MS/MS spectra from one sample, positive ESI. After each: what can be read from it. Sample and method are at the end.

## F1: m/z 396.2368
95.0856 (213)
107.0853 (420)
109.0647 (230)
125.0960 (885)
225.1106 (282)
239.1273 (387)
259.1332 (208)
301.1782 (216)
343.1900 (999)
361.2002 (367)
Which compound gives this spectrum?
Assigned ions: 343.1900 C21H27O4+, 125.0960 C8H13O+, 107.0853 C8H11+. C21H34NO6+; most likely C21H30O6 as [M+NH4]+. No structure assigned. RT 4.3 min.

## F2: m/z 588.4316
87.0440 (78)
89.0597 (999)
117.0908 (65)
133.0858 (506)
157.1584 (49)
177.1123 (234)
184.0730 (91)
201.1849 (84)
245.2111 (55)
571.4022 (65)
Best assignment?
Fragment formulas: 201.1849 C12H25O2+, 177.1123 C8H17O4+, 133.0858 C6H13O3+, 89.0597 C4H9O2+. C28H62NO11+; most likely C28H58O11 as [M+NH4]+. No structure assigned. Class: Organooxygen compounds. RT 4.4 min.
Structure candidates for C28H58O11 [M+NH4]+, most likely first: CCCCCCCCOCCOCCOCCOCCOCCOCCOCCOCCOCCOCCO: 35% | CCCCC(CC)COCCOCCOCCOCCOCCOCCOCCOCCOCCOCCO: 7% | none of these: 58%

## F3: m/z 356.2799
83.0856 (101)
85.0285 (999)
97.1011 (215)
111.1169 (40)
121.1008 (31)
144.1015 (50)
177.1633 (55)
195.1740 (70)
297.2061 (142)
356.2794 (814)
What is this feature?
[M+H]+ of CAR 13:1, C20H37NO4 (rule-based lipid annotation). RT 4.2 min.

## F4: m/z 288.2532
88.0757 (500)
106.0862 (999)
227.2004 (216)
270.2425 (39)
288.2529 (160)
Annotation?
Main product ions: 106.0862 C4H12NO2+, 88.0757 C4H10NO+. Lauryl diethanolamide, CCCCCCCCCCCC(=O)N(CCO)CCO or a close isomer (C16H33NO3, [M+H]+). Class: Fatty Acyls. RT 4.4 min.
Structure candidates for C16H33NO3 [M+H]+, most likely first: Lauryl diethanolamide, CCCCCCCCCCCC(=O)N(CCO)CCO: 16% | none of these: 84%

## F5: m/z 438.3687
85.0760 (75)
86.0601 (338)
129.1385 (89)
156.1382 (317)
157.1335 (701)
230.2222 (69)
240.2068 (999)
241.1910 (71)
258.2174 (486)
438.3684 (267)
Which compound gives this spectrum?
Assigned ions: 258.2174 C13H28N3O2+, 240.2068 C13H26N3O+, 157.1335 C8H17N2O+, 86.0601 C4H8NO+. C25H48N3O3+; most likely C25H47N3O3 as [M+H]+. No structure assigned. Class: Fatty Acyls. RT 4.6 min.

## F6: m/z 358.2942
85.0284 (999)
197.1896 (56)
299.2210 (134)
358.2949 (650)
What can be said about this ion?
Peaks explained: 299.2210 C17H31O4+, 197.1896 C13H25O+, 85.0284 C4H5O2+. Level 3: CAR 13:0 | C20H39NO4 | [M+H]+. RT 4.4 min.

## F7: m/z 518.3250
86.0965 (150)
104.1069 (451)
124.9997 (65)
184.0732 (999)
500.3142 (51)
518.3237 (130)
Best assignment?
Main product ions: 500.3142 C26H47NO6P+, 184.0732 C5H15NO4P+, 124.9997 C2H6O4P+, 104.1069 C5H14NO+, 86.0965 C5H12N+. Fragments are those of a lysophosphatidylcholine. Mass fits LPC 18:3, C26H48NO7P, as [M+H]+. RT 4.5 min.

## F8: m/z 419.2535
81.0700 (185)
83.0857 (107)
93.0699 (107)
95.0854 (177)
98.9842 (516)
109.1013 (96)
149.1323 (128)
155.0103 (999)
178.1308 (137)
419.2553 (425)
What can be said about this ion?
Assigned ions: 155.0103 C3H8O5P+, 98.9842 H4O4P+. Composition C21H40O6P+; not identified further. Class: Glycerophospholipids. RT 4.7 min.

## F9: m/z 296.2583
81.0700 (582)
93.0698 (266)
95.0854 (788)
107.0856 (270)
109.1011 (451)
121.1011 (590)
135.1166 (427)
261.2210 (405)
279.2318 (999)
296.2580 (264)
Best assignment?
Fragments: 279.2318 C18H31O2+, 95.0854 C7H11+. Composition C18H34NO2+; not identified further. RT 4.7 min.

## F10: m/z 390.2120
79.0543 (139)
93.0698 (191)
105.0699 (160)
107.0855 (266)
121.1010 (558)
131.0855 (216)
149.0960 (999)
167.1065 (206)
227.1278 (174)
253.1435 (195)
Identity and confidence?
Peaks explained: 149.0960 C10H13O+, 121.1010 C9H13+, 107.0855 C8H11+. C18H32NO8+; most likely C18H28O8 as [M+NH4]+. No structure assigned. Class: Carboxylic acids and derivatives. RT 4.4 min.

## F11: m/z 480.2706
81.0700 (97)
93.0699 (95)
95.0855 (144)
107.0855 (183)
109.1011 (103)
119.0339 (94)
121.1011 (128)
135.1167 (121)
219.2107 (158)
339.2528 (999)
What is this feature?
Assigned ions: 339.2528 C20H35O4+, 219.2107 C16H27+, 135.1167 C10H15+, 121.1011 C9H13+, 107.0855 C8H11+, 95.0855 C7H11+. Composition C22H43NO8P+; not identified further. Class: Glycerophospholipids. RT 4.3 min.

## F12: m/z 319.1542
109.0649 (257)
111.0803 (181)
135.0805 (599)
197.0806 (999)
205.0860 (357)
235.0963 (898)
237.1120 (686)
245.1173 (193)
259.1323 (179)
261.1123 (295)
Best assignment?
Fragment formulas: 237.1120 C13H17O4+, 235.0963 C13H15O4+, 197.0806 C10H13O4+. C18H23O5+; most likely C18H22O5 as [M+H]+. No structure assigned. RT 4.2 min.

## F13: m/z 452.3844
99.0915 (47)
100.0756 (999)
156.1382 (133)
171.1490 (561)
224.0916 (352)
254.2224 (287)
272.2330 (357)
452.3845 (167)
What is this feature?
Main product ions: 272.2330 C14H30N3O2+, 171.1490 C9H19N2O+, 100.0756 C5H10NO+. Composition C26H50N3O3+; not identified further. Class: Fatty Acyls. RT 4.6 min.

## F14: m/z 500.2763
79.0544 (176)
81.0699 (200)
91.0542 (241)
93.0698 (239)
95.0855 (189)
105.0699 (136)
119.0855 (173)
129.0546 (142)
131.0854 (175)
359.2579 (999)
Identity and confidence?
Level 3: LPE 20:5 | C25H42NO7P | [M+H]+. RT 4.5 min.

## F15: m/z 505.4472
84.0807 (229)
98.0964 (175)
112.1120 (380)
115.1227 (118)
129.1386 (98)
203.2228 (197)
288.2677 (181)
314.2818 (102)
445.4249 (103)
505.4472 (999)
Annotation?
Fragment formulas: 288.2677 C20H34N+, 203.2228 C10H27N4+, 115.1227 C6H15N2+, 112.1120 C7H14N+, 98.0964 C6H12N+, 84.0807 C5H10N+. C30H57N4O2+; most likely C30H56N4O2 as [M+H]+. No structure assigned. RT 4.3 min.

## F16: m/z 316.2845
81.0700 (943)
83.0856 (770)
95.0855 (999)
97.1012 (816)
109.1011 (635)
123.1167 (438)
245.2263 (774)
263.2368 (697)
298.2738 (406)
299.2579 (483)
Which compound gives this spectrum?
Main product ions: 95.0855 C7H11+, 81.0700 C6H9+. Composition C18H38NO3+; not identified further. RT 4.3 min.

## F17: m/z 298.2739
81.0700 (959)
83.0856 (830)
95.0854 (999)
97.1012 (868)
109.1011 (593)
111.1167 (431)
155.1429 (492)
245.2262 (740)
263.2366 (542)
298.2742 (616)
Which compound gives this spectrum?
Main product ions: 95.0854 C7H11+, 81.0700 C6H9+. Composition C18H36NO2+; not identified further. Class: Fatty Acyls. Possibly an in-source product of F16. RT 4.3 min.

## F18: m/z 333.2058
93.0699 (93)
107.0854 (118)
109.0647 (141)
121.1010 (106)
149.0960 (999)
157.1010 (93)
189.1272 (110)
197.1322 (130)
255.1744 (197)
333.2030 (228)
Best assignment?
Main product ions: 255.1744 C18H23O+, 197.1322 C15H17+, 189.1272 C13H17O+, 149.0960 C10H13O+, 109.0647 C7H9O+, 107.0854 C8H11+. Composition C20H29O4+; not identified further. RT 4.3 min.

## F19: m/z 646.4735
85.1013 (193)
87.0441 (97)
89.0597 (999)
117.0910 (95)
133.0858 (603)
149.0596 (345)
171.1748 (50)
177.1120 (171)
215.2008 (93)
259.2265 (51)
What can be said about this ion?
Main product ions: 177.1120 C8H17O4+, 133.0858 C6H13O3+, 117.0910 C6H13O2+, 89.0597 C4H9O2+, 87.0441 C4H7O2+, 85.1013 C6H13+. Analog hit: Polidocanol | CCCCCCCCCCCCOCCOCCOCCOCCOCCOCCOCCOCCOCCO | [M+NH4]+ | delta +46.0055 | +CH2O2. Formula C31H64O12, [M+NH4]+. The scaffold is a hypothesis. RT 4.6 min.

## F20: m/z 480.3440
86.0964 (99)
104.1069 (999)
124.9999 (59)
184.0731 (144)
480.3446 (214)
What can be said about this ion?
Fragments: 184.0731 C5H15NO4P+, 104.1069 C5H14NO+, 86.0964 C5H12N+. Composition C24H51NO6P+; not identified further. Class: Glycerophospholipids. RT 4.7 min.

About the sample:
Organism or sample type: Tunicata
Instrument: Q Exactive
Preparation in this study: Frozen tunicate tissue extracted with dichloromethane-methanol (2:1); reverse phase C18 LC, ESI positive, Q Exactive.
This injection: method: C18 reverse phase, ESI positive, Q Exactive; material: tunicate tissue; extract: dichloromethane-methanol (2:1)
Project: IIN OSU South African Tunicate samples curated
